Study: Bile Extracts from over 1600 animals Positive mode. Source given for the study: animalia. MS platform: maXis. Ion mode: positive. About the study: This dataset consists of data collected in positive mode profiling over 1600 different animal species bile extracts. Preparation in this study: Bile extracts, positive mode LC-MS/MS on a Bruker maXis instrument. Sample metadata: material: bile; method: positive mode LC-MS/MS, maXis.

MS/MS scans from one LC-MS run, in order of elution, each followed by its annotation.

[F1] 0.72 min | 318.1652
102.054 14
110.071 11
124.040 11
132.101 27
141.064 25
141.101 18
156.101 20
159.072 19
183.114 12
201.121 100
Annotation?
Ion C13H24N3O6+, likely [M+H]+ of C13H23N3O6; structure open.
Annotated peaks: 201.121 C9H17N2O3+ | 156.101 C8H14NO2+ | 141.101 C7H13N2O+ | 132.101 C6H14NO2+ | 124.040 C6H6NO2+ | 110.071 C5H8N3+ | 102.054 C4H8NO2+
Ranked candidates for C13H23N3O6 [M+H]+: Ala-Asp-Ile, CCC(C)C(NC(=O)C(CC(=O)O)NC(=O)C(C)N)C(=O)O: 0.08 | Ala-Asp-Leu, CC(C)CC(NC(=O)C(CC(=O)O)NC(=O)C(C)N)C(=O)O: 0.03 | none of these: 0.89

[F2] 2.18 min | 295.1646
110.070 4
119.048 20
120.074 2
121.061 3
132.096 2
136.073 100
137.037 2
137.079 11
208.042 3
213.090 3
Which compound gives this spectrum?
[M+H]+ of C15H22N2O4: H-Tyr-Leu-OH, CC(C)CC(NC(=O)C(N)Cc1ccc(O)cc1)C(=O)O, or an isomer much like it.
Annotated peaks: 119.048 C8H7O+
Ranked candidates for C15H22N2O4 [M+H]+: H-Tyr-Leu-OH, CC(C)CC(NC(=O)C(N)Cc1ccc(O)cc1)C(=O)O: 0.39 | H-Tyr-Ile-OH, CCC(C)C(NC(=O)C(N)Cc1ccc(O)cc1)C(=O)O: 0.09 | none of these: 0.52

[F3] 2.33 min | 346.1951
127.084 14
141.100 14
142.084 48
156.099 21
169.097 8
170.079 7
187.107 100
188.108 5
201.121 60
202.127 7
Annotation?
Ion C15H28N3O6+, likely [M+H]+ of C15H27N3O6; structure open.
Annotated peaks: 201.121 C9H17N2O3+ | 187.107 C8H15N2O3+ | 170.079 C8H12NO3+ | 169.097 C8H13N2O2+

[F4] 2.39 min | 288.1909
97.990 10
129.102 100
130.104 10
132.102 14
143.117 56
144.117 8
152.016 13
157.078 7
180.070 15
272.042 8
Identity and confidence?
Ion C13H26N3O4+, likely [M+H]+ of C13H25N3O4; structure open.
Annotated peaks: 143.117 C7H15N2O+ | 132.102 C6H14NO2+ | 129.102 C6H13N2O+
Ranked candidates for C13H25N3O4 [M+H]+: Val-Gly-Ile, CCC(C)C(NC(=O)CNC(=O)C(N)C(C)C)C(=O)O: 0.10 | Gly-Val-Ile, CCC(C)C(NC(=O)C(NC(=O)CN)C(C)C)C(=O)O: 0.06 | Gly-Ile-Val, CCC(C)C(NC(=O)CN)C(=O)NC(C(=O)O)C(C)C: 0.05 | none of these: 0.79

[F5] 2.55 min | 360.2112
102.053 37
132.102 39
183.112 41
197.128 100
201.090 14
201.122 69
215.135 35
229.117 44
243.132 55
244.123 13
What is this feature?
Ion C16H30N3O6+, likely [M+H]+ of C16H29N3O6; structure open.
Annotated peaks: 243.132 C11H19N2O4+ | 229.117 C10H17N2O4+ | 201.122 C9H17N2O3+ | 201.090 C13H13O2+ | 197.128 C10H17N2O2+ | 183.112 C9H15N2O2+ | 132.102 C6H14NO2+ | 102.053 C4H8NO2+
Ranked candidates for C16H29N3O6 [M+H]+: Val-Glu-Leu, CC(C)CC(NC(=O)C(CCC(=O)O)NC(=O)C(N)C(C)C)C(=O)O: 0.06 | Glu-Val-Leu, CC(C)CC(NC(=O)C(NC(=O)C(N)CCC(=O)O)C(C)C)C(=O)O: 0.06 | Val-Glu-Ile, CCC(C)C(NC(=O)C(CCC(=O)O)NC(=O)C(N)C(C)C)C(=O)O: 0.04 | Ile-Glu-Val, CCC(C)C(N)C(=O)NC(CCC(=O)O)C(=O)NC(C(=O)O)C(C)C: 0.04 | Leu-Glu-Val, CC(C)CC(N)C(=O)NC(CCC(=O)O)C(=O)NC(C(=O)O)C(C)C: 0.03 | none of these: 0.77

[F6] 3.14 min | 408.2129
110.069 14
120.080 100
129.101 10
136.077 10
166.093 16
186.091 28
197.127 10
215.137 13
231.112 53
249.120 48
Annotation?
Ion C20H30N3O6+, likely [M+H]+ of C20H29N3O6; structure open.
Annotated peaks: 249.120 C13H17N2O3+ | 231.112 C13H15N2O2+ | 215.137 C10H19N2O3+ | 197.127 C10H17N2O2+ | 186.091 C12H12NO+ | 129.101 C6H13N2O+ | 120.080 C8H10N+
Ranked candidates for C20H29N3O6 [M+H]+: Glu-Phe-Leu, CC(C)CC(NC(=O)C(Cc1ccccc1)NC(=O)C(N)CCC(=O)O)C(=O)O: 0.46 | Glu-Phe-Ile, CCC(C)C(NC(=O)C(Cc1ccccc1)NC(=O)C(N)CCC(=O)O)C(=O)O: 0.13 | none of these: 0.41

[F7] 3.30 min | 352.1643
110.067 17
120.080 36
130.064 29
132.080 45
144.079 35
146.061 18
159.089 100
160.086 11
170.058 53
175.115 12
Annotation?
[M+H]+ of C20H21N3O3. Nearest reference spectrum Trp-Phe, NC(Cc1c[nH]c2ccccc12)C(=O)NC(Cc1ccccc1)C(=O)O; the fit is partial, so an isomer is as likely.
Annotated peaks: 170.058 C11H8NO+ | 144.079 C10H10N+ | 132.080 C9H10N+ | 130.064 C9H8N+ | 120.080 C8H10N+

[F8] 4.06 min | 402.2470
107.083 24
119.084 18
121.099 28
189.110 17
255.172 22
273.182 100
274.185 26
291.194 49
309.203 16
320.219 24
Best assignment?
Ion C20H36NO7+, likely [M+H]+ of C20H35NO7; structure open. Class: Carboxylic acids and derivatives.
Annotated peaks: 320.219 C19H30NO3+ | 309.203 C18H29O4+ | 291.194 C18H27O3+ | 273.182 C18H25O2+ | 255.172 C18H23O+ | 189.110 C9H17O4+ | 119.084 C9H11+
Ranked candidates for C20H35NO7 [M+H]+: CCC(O)C=CC1OC(C(O)CCCCCCCC(=O)NCC(=O)O)CC1O (in silico): 0.08 | CCC(O)C=CC(O)C1CC(O)C(CCCCCCCC(=O)NCC(=O)O)O1 (in silico): 0.03 | none of these: 0.89

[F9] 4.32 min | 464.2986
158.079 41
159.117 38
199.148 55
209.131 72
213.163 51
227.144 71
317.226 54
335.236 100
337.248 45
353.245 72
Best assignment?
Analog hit: glycocholic acid | CC(CCC(=O)NCC(=O)O)C1CCC2C3C(O)CC4CC(O)CCC4(C)C3CC(O)C12C | [M+H]+ | delta -2.0157 | -H2. (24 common, 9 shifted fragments) Ion C26H42NO6+, neutral C26H41NO6. The formula is firmer than the structure.
Annotated peaks: 353.245 C24H33O2+ | 337.248 C24H33O+ | 335.236 C24H31O+ | 317.226 C24H29+ | 227.144 C16H19O+ | 213.163 C16H21+ | 209.131 C16H17+ | 199.148 C15H19+ | 158.079 C7H12NO3+

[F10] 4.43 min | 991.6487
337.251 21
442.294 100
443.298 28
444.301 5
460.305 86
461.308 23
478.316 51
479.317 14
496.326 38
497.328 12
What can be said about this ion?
Composition C54H91N2O14+; not identified further.
Annotated peaks: 496.326 C27H46NO7+ | 478.316 C27H44NO6+ | 460.305 C27H42NO5+ | 442.294 C27H40NO4+ | 337.251 C24H33O+

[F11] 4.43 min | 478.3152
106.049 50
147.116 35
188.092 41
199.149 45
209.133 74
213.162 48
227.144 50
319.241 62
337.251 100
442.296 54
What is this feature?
Composition C27H44NO6+; not identified further. Class: Steroids and steroid derivatives. Possibly an in-source product of F10.
Annotated peaks: 442.296 C27H40NO4+ | 337.251 C24H33O+ | 319.241 C24H31+ | 227.144 C16H19O+ | 213.162 C16H21+ | 199.149 C15H19+ | 188.092 C8H14NO4+ | 147.116 C11H15+ | 106.049 C3H8NO3+

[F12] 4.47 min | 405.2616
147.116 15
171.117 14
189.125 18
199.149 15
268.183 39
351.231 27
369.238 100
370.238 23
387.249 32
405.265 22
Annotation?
Composition C24H37O5+; not identified further.
Annotated peaks: 405.265 C24H37O5+ (precursor) | 387.249 C24H35O4+ | 369.238 C24H33O3+ | 351.231 C24H31O2+ | 189.125 C13H17O+ | 171.117 C13H15+ | 147.116 C11H15+

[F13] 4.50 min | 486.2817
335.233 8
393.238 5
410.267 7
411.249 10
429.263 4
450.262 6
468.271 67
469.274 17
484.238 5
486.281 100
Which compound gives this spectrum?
Ion C26H41NNaO6+, likely [M+Na]+ of C26H41NO6; structure open.
Annotated peaks: 486.281 C26H41NNaO6+ (precursor) | 468.271 C26H39NNaO5+ | 429.263 C26H37O5+ | 411.249 C24H36NaO4+
Ranked candidates for C26H41NO6 [M+Na]+: 7-oxo-glycodeoxycholate, CC(CCC(=O)NCC(=O)O)C1CCC2C3C(=O)CC4CC(O)CCC4(C)C3CC(O)C12C: 0.36 | none of these: 0.64

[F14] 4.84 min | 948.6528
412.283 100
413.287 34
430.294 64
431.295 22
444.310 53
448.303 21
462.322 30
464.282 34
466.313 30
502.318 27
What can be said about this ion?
Composition C52H90N3O12+; not identified further. This ion alone may not settle the call.
Annotated peaks: 464.282 C22H42NO9+ | 448.303 C26H42NO5+ | 444.310 C27H42NO4+ | 430.294 C26H40NO4+ | 412.283 C26H38NO3+

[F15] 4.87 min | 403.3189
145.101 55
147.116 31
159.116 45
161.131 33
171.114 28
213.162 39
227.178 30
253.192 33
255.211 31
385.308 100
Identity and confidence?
Level 2: C26H46O5 | [M+H-2H2O]+ | C(O)CC(O)CCC(C)C1CCC2C3C(O)CC4CC(O)CCC4(C)C3CC(O)C12C Stereochemistry is not determined.
Annotated peaks: 385.308 C26H41O2+ | 255.211 C19H27+ | 227.178 C17H23+ | 213.162 C16H21+ | 161.131 C12H17+ | 159.116 C12H15+ | 147.116 C11H15+ | 145.101 C11H13+

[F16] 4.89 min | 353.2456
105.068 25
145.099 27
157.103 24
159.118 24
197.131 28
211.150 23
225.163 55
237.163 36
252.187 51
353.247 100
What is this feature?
Composition C24H33O2+; not identified further.
Annotated peaks: 353.247 C24H33O2+ (precursor) | 237.163 C18H21+ | 225.163 C17H21+ | 197.131 C15H17+ | 105.068 C8H9+

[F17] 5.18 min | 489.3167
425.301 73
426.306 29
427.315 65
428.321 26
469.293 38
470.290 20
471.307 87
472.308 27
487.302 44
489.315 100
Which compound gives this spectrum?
Ion C27H46NaO6+, likely [M+Na]+ of C27H46O6; structure open.
Annotated peaks: 489.315 C27H46NaO6+ (precursor) | 471.307 C27H44NaO5+ | 427.315 C26H44NaO3+ | 425.301 C26H42NaO3+

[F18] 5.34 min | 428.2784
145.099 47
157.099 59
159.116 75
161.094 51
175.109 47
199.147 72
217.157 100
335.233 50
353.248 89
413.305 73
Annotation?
Composition C26H38NO4+; not identified further. Class: Steroids and steroid derivatives.
Annotated peaks: 353.248 C24H33O2+ | 335.233 C24H31O+ | 217.157 C15H21O+ | 199.147 C15H19+ | 161.094 C11H13O+ | 159.116 C12H15+ | 157.099 C12H13+ | 145.099 C11H13+

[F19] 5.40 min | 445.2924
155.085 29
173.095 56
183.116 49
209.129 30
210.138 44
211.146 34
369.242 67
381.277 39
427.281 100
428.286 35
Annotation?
Composition C27H41O5+; not identified further.
Annotated peaks: 427.281 C27H39O4+ | 381.277 C26H37O2+ | 369.242 C24H33O3+ | 211.146 C16H19+ | 183.116 C14H15+ | 173.095 C12H13O+ | 155.085 C12H11+

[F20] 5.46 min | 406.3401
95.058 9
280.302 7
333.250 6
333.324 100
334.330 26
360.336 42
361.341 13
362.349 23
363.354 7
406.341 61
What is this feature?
Ion C24H44N3O2+, likely [M+H]+ of C24H43N3O2; structure open.
Annotated peaks: 406.341 C24H44N3O2+ (precursor) | 362.349 C23H44N3+ | 360.336 C23H42N3+ | 333.324 C22H41N2+ | 333.250 C20H33N2O2+

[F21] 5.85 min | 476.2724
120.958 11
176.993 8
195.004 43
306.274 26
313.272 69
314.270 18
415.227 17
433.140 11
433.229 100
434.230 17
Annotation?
Composition C21H44NNaO7P+; not identified further. Class: Glycerophospholipids.
Annotated peaks: 433.229 C19H39NaO7P+ | 313.272 C19H37O3+ | 306.274 C18H37NNaO+

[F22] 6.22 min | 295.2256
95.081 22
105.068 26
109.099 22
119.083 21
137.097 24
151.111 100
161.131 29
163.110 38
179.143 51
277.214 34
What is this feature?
Composition C18H31O3+; not identified further.
Annotated peaks: 277.214 C18H29O2+ | 179.143 C12H19O+ | 163.110 C11H15O+ | 161.131 C12H17+ | 151.111 C10H15O+

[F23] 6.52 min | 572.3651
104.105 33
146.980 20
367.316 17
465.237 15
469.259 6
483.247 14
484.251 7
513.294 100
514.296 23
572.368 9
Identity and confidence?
Ion C28H56NNaO7P+, likely [M+Na]+ of C28H56NO7P; structure open.
Annotated peaks: 572.368 C28H56NNaO7P+ (precursor) | 513.294 C25H47NaO7P+ | 146.980 C2H5NaO4P+ | 104.105 C5H14NO+

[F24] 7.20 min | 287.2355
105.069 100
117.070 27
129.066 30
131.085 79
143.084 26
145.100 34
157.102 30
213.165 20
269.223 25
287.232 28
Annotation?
Composition C20H31O+; not identified further.
Annotated peaks: 287.232 C20H31O+ (precursor) | 157.102 C12H13+ | 145.100 C11H13+ | 143.084 C11H11+ | 131.085 C10H11+ | 117.070 C9H9+ | 105.069 C8H9+

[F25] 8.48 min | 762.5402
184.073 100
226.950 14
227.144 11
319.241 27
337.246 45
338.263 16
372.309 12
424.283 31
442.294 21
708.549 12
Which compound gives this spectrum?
Lipid: PC O-36:7 (C44H76NO7P, [M+H]+). Sum composition; the individual chains are not resolved.
Annotated peaks: 442.294 C27H40NO4+ | 372.309 C21H42NO4+ | 337.246 C17H38O4P+ | 319.241 C24H31+

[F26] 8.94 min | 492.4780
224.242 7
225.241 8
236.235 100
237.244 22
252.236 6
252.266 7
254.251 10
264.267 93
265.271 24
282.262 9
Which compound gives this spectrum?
Lipid: Cer 32:1;O2 (C32H63NO3, [M+H-H2O]+).
Annotated peaks: 264.267 C18H34N+ | 252.266 C17H34N+ | 236.235 C16H30N+

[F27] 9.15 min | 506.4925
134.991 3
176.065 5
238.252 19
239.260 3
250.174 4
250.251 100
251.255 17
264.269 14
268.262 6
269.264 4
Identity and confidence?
Ion C33H64NO2+, likely [M+H-H2O]+ of C33H65NO3; structure open.
Annotated peaks: 268.262 C17H34NO+ | 264.269 C18H34N+ | 250.251 C17H32N+ | 238.252 C16H32N+
